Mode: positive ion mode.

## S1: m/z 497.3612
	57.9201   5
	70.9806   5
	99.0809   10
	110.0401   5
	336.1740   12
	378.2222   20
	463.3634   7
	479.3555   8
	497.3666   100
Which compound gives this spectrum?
No confident match or formula. Observed at 343 s.

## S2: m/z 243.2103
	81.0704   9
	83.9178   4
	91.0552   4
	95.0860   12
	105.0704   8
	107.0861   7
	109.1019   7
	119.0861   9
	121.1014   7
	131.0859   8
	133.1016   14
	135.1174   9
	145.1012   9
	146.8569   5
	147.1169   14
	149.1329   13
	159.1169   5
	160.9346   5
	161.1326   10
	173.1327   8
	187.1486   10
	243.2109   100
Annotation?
Peaks explained: 149.1329 C11H17+, 147.1169 C11H15+, 133.1016 C10H13+. Ion formula C18H27+; adduct and structure open. Observed at 346 s.

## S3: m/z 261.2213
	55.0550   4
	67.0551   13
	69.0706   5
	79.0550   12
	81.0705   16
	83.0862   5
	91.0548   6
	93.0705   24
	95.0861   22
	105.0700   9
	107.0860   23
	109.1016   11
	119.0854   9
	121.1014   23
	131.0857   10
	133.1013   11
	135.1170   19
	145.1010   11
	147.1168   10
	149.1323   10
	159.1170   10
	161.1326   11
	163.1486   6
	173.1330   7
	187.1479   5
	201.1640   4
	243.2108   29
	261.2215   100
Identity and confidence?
Fragments: 243.2108 C18H27+, 121.1014 C9H13+, 107.0860 C8H11+, 93.0705 C7H9+. Ion formula C18H29O+; adduct and structure open. Observed at 340 s.

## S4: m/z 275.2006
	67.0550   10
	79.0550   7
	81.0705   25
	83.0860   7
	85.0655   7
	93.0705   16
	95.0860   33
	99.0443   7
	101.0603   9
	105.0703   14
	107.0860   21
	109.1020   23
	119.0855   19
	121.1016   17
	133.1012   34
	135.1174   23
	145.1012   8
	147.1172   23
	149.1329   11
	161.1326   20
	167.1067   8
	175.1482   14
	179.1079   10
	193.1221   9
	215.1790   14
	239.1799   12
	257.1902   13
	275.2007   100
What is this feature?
Main product ions: 133.1012 C10H13+, 95.0860 C7H11+. Precursor ion composition C18H27O2+; no structure assigned. Observed at 344 s.

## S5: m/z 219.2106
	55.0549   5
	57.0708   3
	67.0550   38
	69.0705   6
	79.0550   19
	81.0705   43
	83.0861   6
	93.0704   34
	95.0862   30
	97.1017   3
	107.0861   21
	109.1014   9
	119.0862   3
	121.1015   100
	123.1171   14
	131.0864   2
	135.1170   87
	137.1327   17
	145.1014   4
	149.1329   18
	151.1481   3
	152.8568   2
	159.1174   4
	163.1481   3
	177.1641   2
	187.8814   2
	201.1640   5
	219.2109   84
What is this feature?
Ion formula C16H27+; adduct and structure open. Observed at 351 s.

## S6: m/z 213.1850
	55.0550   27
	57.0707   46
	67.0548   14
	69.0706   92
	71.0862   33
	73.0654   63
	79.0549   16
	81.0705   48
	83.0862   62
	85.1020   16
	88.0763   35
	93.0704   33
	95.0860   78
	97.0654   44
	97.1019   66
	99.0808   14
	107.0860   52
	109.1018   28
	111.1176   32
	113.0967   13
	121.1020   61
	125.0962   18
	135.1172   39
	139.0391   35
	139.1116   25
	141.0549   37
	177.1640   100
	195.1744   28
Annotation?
Assigned ions: 177.1640 C13H21+, 97.1019 C7H13+, 95.0860 C7H11+, 83.0862 C6H11+, 73.0654 C4H9O+, 69.0706 C5H9+. Ion formula C13H25O2+; adduct and structure open. Observed at 349 s.
Possible structures (probability): 0.04 13-Hydroxytridecanoic acid, O=C(O)CCCCCCCCCCCCO as [M+H-H2O]+; 0.04 delta-Tridecalactone, CCCCCCCCC1CCCC(=O)O1 as [M+H]+; 0.03 8-hydroxytridecanoic acid, CCCCCC(O)CCCCCCC(=O)O as [M+H-H2O]+; 0.89 something else

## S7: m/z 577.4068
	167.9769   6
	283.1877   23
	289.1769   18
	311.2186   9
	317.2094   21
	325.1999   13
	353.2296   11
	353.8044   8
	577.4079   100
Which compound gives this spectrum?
Unassigned. Observed at 343 s.

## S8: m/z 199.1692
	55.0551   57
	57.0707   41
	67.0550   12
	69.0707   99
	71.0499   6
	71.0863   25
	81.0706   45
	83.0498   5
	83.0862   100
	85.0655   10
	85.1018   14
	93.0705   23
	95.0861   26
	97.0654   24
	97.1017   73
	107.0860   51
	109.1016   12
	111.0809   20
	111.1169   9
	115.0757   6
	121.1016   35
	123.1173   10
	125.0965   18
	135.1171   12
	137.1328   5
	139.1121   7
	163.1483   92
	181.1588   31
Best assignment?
Main product ions: 83.0862 C6H11+, 69.0707 C5H9+. Ion formula C12H23O2+; adduct and structure open. Observed at 346 s.
Possible structures (probability): 0.30 5-Dodecanolide, CCCCCCCC1CCCC(=O)O1 as [M+H]+; 0.03 3-hydroxylauric acid, CCCCCCCCCC(O)CC(=O)O as [M+H-H2O]+; 0.67 something else

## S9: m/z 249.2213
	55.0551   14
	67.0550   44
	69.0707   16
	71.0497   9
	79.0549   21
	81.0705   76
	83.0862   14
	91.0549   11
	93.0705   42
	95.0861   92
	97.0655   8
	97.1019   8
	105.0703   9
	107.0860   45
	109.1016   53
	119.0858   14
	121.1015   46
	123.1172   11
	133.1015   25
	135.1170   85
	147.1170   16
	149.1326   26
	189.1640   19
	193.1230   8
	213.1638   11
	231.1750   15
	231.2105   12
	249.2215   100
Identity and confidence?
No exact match. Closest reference: FA 16:1 ([M+H-H2O]+ 237.2213), shifted by +12.0000 (+C). 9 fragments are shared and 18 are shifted. Ion formula C17H29O+. Treat the relationship as a lead only. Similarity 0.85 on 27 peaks. Observed at 341 s.

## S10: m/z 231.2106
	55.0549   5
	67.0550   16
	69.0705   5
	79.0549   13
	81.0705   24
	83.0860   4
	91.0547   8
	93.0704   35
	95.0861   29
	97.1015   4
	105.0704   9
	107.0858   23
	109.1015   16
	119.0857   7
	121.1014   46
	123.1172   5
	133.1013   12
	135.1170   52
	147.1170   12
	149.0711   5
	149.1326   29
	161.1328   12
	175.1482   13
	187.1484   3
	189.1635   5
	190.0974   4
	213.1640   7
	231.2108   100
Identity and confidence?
Ion formula C17H27+; adduct and structure open. Observed at 340 s.
Possible structures for C17H28O [M+H-H2O]+ (probability): 0.11 OC1(C2CCC3CCCCC3C2)C2CCCCC21; 0.05 8-(cyclohepten-1-yl)spiro[4.5]decan-8-ol, OC1(C2=CCCCCC2)CCC2(CCCC2)CC1; 0.04 di(cycloocten-1-yl)methanol, OC(C1=CCCCCCC1)C1=CCCCCCC1; 0.80 something else

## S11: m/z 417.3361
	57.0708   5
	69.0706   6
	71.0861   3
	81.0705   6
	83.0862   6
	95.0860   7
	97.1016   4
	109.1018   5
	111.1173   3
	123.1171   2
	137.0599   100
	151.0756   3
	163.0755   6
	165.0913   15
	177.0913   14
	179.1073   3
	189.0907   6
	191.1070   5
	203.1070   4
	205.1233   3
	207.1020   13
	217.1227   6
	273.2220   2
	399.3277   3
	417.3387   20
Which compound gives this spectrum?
Fragments: 165.0913 C10H13O2+, 137.0599 C8H9O2+. Ion formula C27H45O3+; adduct and structure open. Observed at 349 s.

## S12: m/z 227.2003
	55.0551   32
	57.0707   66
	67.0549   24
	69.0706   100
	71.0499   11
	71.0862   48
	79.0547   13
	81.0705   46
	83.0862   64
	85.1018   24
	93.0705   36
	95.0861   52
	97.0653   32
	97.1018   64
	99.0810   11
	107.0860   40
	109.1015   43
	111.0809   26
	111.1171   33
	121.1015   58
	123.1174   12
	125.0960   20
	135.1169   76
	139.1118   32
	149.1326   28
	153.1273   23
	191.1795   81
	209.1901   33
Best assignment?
Ion formula C14H27O2+; adduct and structure open. Observed at 347 s.

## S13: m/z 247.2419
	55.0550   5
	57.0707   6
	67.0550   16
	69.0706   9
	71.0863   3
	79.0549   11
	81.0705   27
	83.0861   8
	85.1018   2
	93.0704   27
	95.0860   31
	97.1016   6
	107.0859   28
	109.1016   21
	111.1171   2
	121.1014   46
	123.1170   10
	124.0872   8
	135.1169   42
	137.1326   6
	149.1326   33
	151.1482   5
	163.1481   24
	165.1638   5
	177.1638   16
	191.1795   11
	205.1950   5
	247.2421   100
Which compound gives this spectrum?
Ion formula C18H31+; adduct and structure open. Observed at 347 s.

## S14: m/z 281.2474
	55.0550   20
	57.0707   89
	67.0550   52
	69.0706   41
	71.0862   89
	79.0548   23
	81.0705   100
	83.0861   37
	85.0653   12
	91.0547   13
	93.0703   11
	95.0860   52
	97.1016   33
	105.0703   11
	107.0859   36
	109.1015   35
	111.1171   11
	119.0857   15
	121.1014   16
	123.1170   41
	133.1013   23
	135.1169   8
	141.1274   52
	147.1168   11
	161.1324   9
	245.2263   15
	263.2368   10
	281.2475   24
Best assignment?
Ion formula C18H33O2+; adduct and structure open. Observed at 354 s.

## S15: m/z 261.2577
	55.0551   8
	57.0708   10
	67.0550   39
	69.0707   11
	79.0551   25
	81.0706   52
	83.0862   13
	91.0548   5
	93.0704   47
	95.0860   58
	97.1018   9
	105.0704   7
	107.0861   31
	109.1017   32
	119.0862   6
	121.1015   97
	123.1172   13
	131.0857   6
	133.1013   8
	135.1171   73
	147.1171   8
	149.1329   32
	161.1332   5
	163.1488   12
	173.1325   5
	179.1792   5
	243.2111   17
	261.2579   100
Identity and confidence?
Ion formula C19H33+; adduct and structure open. Observed at 350 s.

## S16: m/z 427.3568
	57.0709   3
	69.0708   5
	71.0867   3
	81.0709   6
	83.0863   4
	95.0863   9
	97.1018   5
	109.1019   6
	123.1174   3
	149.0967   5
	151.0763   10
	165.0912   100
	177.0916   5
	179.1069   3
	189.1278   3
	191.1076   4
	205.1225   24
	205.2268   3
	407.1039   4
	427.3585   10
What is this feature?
Peaks explained: 205.1225 C13H17O2+, 165.0912 C10H13O2+, 151.0763 C9H11O2+, 109.1019 C8H13+, 95.0863 C7H11+, 81.0709 C6H9+. Ion formula C29H47O2+; adduct and structure open. Observed at 351 s.

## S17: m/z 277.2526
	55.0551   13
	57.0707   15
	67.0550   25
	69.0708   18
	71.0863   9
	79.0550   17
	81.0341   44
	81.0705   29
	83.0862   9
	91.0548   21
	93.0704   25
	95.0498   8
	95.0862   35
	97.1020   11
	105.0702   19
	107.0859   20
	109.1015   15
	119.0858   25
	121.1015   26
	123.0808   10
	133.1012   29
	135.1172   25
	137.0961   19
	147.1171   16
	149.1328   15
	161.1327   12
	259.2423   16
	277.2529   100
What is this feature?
Ion formula C19H33O+; adduct and structure open. Observed at 353 s.

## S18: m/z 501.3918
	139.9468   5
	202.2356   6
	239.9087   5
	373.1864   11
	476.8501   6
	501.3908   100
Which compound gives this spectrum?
Not annotated. Observed at 355 s.

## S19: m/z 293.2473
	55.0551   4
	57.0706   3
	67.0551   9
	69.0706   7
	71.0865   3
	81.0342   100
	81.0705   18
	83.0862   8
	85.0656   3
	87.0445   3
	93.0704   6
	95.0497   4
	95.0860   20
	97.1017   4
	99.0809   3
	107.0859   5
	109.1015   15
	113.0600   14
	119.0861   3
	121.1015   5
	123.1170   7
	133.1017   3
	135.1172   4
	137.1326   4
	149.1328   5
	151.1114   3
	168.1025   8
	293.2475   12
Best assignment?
Peaks explained: 95.0860 C7H11+, 81.0342 C5H5O+. Ion formula C19H33O2+; adduct and structure open. Observed at 340 s.
Possible structures for C19H32O2 [M+H]+ (probability): 0.08 1-hydroxynonadeca-2,5,10-trien-4-one, CCCCCCCCC=CCCCC=CC(=O)C=CCO; 0.92 something else

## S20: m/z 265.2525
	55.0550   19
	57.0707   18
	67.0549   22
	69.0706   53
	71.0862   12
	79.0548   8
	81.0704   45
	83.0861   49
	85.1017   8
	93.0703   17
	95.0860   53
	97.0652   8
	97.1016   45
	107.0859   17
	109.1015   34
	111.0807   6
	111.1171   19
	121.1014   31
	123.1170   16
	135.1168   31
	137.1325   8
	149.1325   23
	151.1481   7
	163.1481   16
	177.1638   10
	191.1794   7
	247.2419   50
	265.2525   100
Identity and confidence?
FA 18:1, C18H34O2, [M+H-H2O]+ (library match). Observed at 347 s.

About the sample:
Organism: Homo sapiens
Mass spectrometer: Q Exactive
Time: visit T2
Clinical group: rheumatoid arthritis
Method: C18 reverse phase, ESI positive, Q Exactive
Extract: methanol-water (1:1)
Material: feces
Treatment: anti-inflammatory diet
Title: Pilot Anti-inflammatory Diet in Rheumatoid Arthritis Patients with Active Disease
Keywords: rheumatoid arthritis, diet
